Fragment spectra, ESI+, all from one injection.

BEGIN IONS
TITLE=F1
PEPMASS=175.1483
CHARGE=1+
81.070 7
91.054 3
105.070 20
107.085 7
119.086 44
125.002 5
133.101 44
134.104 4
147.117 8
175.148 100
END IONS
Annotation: Ion formula C13H19+; adduct and structure open. It comes off at 2.9 min.
Structure candidates for C13H20O [M+H-H2O]+, most likely first: 2,5,5-trimethyl-1,3,6,7-tetrahydronaphthalen-2-ol, CC1(O)CC=C2C(=CCCC2(C)C)C1 (12%); CC1=CC2=CC(O)CC(C)(C)C2CC1 (in silico) (3%); none of these (85%)
Peak formulas, by exact mass: 81.070 = C6H9+ (loss of C7H10); 91.054 = C7H7+ (loss of C6H12); 105.070 = C8H9+ (loss of C5H10); 107.085 = C8H11+ (loss of C5H8); 119.086 = C9H11+ (loss of C4H8); 133.101 = C10H13+ (loss of C3H6); 147.117 = C11H15+ (loss of C2H4); 175.148 = C13H19+ (precursor)

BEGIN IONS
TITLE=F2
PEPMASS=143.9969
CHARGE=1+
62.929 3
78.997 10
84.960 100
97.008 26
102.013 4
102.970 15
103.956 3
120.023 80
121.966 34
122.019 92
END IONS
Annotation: Unassigned. It comes off at 3.1 min.

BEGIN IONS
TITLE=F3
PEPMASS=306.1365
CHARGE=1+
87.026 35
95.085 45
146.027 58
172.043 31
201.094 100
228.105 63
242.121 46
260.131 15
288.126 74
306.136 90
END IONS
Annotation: Likely formula C13H23NO5S ([M+H]+, ion C13H24NO5S+). It comes off at 3.1 min.
Peak formulas, by exact mass: 87.026 = C4H7S+; 95.085 = C7H11+; 146.027 = C5H8NO2S+; 172.043 = C7H10NO2S+; 201.094 = C10H17O2S+; 228.105 = C11H18NO2S+ (loss of C2H6O3); 242.121 = C12H20NO2S+ (loss of CH2O2 + H2O); 260.131 = C12H22NO3S+ (loss of CH2O2); 288.126 = C13H22NO4S+ (loss of H2O); 306.136 = C13H24NO5S+ (precursor)

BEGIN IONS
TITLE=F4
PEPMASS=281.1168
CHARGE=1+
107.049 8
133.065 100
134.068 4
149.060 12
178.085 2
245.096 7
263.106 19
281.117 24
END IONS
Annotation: Ion formula C18H17O3+; adduct and structure open. Class: Furanoid lignans. It comes off at 3.6 min.
Peak formulas, by exact mass: 107.049 = C7H7O+; 133.065 = C9H9O+; 149.060 = C9H9O2+; 245.096 = C18H13O+ (loss of 2 H2O); 263.106 = C18H15O2+ (loss of H2O); 281.117 = C18H17O3+ (precursor)

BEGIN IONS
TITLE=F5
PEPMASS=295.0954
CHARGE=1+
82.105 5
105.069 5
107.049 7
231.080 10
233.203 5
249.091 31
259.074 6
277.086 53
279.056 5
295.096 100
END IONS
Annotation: Ion formula C18H15O4+; adduct and structure open. It comes off at 3.6 min.
Peak formulas, by exact mass: 105.069 = C8H9+; 107.049 = C7H7O+; 231.080 = C17H11O+ (loss of CH2O2 + H2O); 249.091 = C17H13O2+ (loss of CH2O2); 277.086 = C18H13O3+ (loss of H2O); 295.096 = C18H15O4+ (precursor)

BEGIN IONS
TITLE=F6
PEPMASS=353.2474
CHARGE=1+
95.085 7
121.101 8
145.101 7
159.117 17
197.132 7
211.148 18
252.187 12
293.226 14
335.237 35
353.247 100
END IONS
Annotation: Ion formula C24H33O2+; adduct and structure open. Class: Steroids and steroid derivatives. It comes off at 3.8 min.
Peak formulas, by exact mass: 95.085 = C7H11+; 121.101 = C9H13+; 145.101 = C11H13+; 159.117 = C12H15+; 197.132 = C15H17+; 211.148 = C16H19+; 252.187 = C19H24+•; 293.226 = C22H29+ (loss of C2H4O2); 335.237 = C24H31O+ (loss of H2O); 353.247 = C24H33O2+ (precursor)

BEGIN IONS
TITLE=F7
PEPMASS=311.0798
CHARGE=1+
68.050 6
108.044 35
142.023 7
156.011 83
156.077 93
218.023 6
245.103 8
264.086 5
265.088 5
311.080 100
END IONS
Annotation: [M+H]+, C12H14N4O4S, COc1nc(NS(=O)(=O)c2ccc(N)cc2)cc(OC)n1, Sulfadimethoxine [level 2]. Class: Benzenoids > Benzene and substituted derivatives. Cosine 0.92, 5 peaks. It comes off at 3.8 min.
Peak formulas, by exact mass: 108.044 = C6H6NO+; 156.011 = C6H6NO2S+ (piece *S(=O)(=O)c1ccc(N)cc1); 156.077 = C6H10N3O2+ (piece *Nc1cc(OC)nc(OC)n1); 218.023 = C6H8N3O4S+ (piece *S(=O)(=O)Nc1cc(OC)nc(OC)n1); 245.103 = C12H13N4O2+ (loss of H2O2S); 311.080 = C12H15N4O4S+ (precursor)

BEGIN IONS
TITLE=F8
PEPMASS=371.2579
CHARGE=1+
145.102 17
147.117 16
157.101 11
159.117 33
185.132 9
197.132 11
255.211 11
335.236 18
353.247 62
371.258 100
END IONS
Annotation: Ion formula C24H35O3+; adduct and structure open. Class: Steroids and steroid derivatives. It comes off at 4.0 min.
Peak formulas, by exact mass: 145.102 = C11H13+; 147.117 = C11H15+; 157.101 = C12H13+; 159.117 = C12H15+; 185.132 = C14H17+; 197.132 = C15H17+; 255.211 = C19H27+; 335.236 = C24H31O+ (loss of 2 H2O); 353.247 = C24H33O2+ (loss of H2O); 371.258 = C24H35O3+ (precursor)

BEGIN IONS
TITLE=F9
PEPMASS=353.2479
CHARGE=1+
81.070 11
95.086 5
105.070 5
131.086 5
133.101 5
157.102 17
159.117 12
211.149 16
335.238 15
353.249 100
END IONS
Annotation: Ion formula C24H33O2+; adduct and structure open. Class: Steroids and steroid derivatives. It comes off at 4.2 min.
Peak formulas, by exact mass: 81.070 = C6H9+; 95.086 = C7H11+; 105.070 = C8H9+; 131.086 = C10H11+; 133.101 = C10H13+; 157.102 = C12H13+; 159.117 = C12H15+; 211.149 = C16H19+; 353.249 = C24H33O2+ (precursor)

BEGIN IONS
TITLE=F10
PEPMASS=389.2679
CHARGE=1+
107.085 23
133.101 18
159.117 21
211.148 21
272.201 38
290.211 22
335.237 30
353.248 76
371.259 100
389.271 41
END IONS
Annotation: Ion formula C24H37O4+; adduct and structure open. It comes off at 4.2 min.
Structure candidates for C24H36O4 [M+H]+, most likely first: 3beta-Hydroxy-11-oxo-5beta-chol-8-en-24-oic Acid, CC(CCC(=O)O)C1CCC2C3=C(C(=O)CC21C)C1(C)CCC(O)CC1CC3 (7%); 3beta-Hydroxy-7-oxochol-5-en-24-oic Acid, CC(CCC(=O)O)C1CCC2C3C(=O)C=C4CC(O)CCC4(C)C3CCC12C (5%); none of these (88%)
Peak formulas, by exact mass: 107.085 = C8H11+; 133.101 = C10H13+; 159.117 = C12H15+; 211.148 = C16H19+; 335.237 = C24H31O+ (loss of 3 H2O); 353.248 = C24H33O2+ (loss of 2 H2O); 371.259 = C24H35O3+ (loss of H2O); 389.271 = C24H37O4+ (precursor)

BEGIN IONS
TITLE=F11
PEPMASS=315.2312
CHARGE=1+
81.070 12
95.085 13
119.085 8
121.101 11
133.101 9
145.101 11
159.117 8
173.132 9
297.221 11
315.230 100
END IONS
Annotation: Ion formula C21H31O2+; adduct and structure open. Class: Steroids and steroid derivatives. It comes off at 4.3 min.
Peak formulas, by exact mass: 81.070 = C6H9+; 95.085 = C7H11+; 119.085 = C9H11+; 121.101 = C9H13+; 133.101 = C10H13+; 145.101 = C11H13+; 159.117 = C12H15+; 173.132 = C13H17+; 297.221 = C21H29O+ (loss of H2O); 315.230 = C21H31O2+ (precursor)

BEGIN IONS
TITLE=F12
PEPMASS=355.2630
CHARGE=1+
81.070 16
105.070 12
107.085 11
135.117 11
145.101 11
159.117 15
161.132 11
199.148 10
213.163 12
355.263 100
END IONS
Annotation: Ion formula C24H35O2+; adduct and structure open. It comes off at 4.4 min.
Peak formulas, by exact mass: 81.070 = C6H9+; 105.070 = C8H9+; 107.085 = C8H11+; 135.117 = C10H15+; 145.101 = C11H13+; 159.117 = C12H15+; 161.132 = C12H17+; 199.148 = C15H19+; 213.163 = C16H21+; 355.263 = C24H35O2+ (precursor)

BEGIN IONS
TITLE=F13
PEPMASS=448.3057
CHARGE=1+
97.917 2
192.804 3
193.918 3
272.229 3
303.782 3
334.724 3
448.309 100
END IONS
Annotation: No confident match or formula. It comes off at 4.4 min.

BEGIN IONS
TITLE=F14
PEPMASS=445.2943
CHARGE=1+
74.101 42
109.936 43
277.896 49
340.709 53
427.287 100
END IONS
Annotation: Not annotated. It comes off at 4.5 min.

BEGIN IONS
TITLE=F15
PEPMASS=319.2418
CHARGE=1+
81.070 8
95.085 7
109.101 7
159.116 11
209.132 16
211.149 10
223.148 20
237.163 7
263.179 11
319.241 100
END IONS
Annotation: Ion formula C24H31+; adduct and structure open. This ion alone may not settle the call. It comes off at 4.7 min.
Peak formulas, by exact mass: 81.070 = C6H9+; 95.085 = C7H11+; 109.101 = C8H13+; 159.116 = C12H15+; 209.132 = C16H17+; 211.149 = C16H19+; 223.148 = C17H19+ (loss of C7H12); 237.163 = C18H21+ (loss of C6H10); 263.179 = C20H23+ (loss of C4H8); 319.241 = C24H31+ (precursor)

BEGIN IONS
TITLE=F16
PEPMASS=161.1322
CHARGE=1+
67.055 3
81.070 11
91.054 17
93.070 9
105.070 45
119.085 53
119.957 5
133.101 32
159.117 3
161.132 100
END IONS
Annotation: Ion formula C12H17+; adduct and structure open. It comes off at 5.0 min.
Peak formulas, by exact mass: 67.055 = C5H7+ (loss of C7H10); 81.070 = C6H9+ (loss of C6H8); 91.054 = C7H7+ (loss of C5H10); 93.070 = C7H9+ (loss of C5H8); 105.070 = C8H9+ (loss of C4H8); 119.085 = C9H11+ (loss of C3H6); 133.101 = C10H13+ (loss of C2H4); 161.132 = C12H17+ (precursor)

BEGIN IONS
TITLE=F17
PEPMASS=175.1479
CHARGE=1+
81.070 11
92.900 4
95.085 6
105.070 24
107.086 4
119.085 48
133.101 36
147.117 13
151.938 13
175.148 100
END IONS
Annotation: Ion formula C13H19+; adduct and structure open. It comes off at 5.0 min.
Peak formulas, by exact mass: 81.070 = C6H9+ (loss of C7H10); 95.085 = C7H11+ (loss of C6H8); 105.070 = C8H9+ (loss of C5H10); 107.086 = C8H11+ (loss of C5H8); 119.085 = C9H11+ (loss of C4H8); 133.101 = C10H13+ (loss of C3H6); 147.117 = C11H15+ (loss of C2H4); 175.148 = C13H19+ (precursor)

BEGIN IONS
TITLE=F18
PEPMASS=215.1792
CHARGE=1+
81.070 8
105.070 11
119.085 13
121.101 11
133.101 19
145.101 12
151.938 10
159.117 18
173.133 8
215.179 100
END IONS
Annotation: Ion formula C16H23+; adduct and structure open. It comes off at 5.1 min.
Peak formulas, by exact mass: 81.070 = C6H9+; 105.070 = C8H9+; 119.085 = C9H11+ (loss of C7H12); 121.101 = C9H13+ (loss of C7H10); 133.101 = C10H13+ (loss of C6H10); 145.101 = C11H13+ (loss of C5H10); 159.117 = C12H15+ (loss of C4H8); 173.133 = C13H17+ (loss of C3H6); 215.179 = C16H23+ (precursor)

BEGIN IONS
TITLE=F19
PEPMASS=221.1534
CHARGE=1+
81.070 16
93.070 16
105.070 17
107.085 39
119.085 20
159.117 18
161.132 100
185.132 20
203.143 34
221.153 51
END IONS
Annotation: Ion formula C14H21O2+; adduct and structure open. It comes off at 5.2 min.
Peak formulas, by exact mass: 81.070 = C6H9+; 93.070 = C7H9+; 105.070 = C8H9+; 107.085 = C8H11+; 119.085 = C9H11+; 159.117 = C12H15+ (loss of C2H6O2); 161.132 = C12H17+ (loss of C2H4O2); 185.132 = C14H17+ (loss of 2 H2O); 203.143 = C14H19O+ (loss of H2O); 221.153 = C14H21O2+ (precursor)

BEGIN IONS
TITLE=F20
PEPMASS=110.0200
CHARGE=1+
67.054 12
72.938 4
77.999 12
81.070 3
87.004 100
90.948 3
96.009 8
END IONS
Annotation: No annotation. It comes off at 5.2 min.

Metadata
Sample origin: Rattus norvegicus
MS platform: Q Exactive
This injection: material: cecum; setting: site MI; extract: 50% MeOH; method: C18 reverse phase, positive mode, Q Exactive
Dataset: CMI - SEED - Cecum Metabolomics
Repository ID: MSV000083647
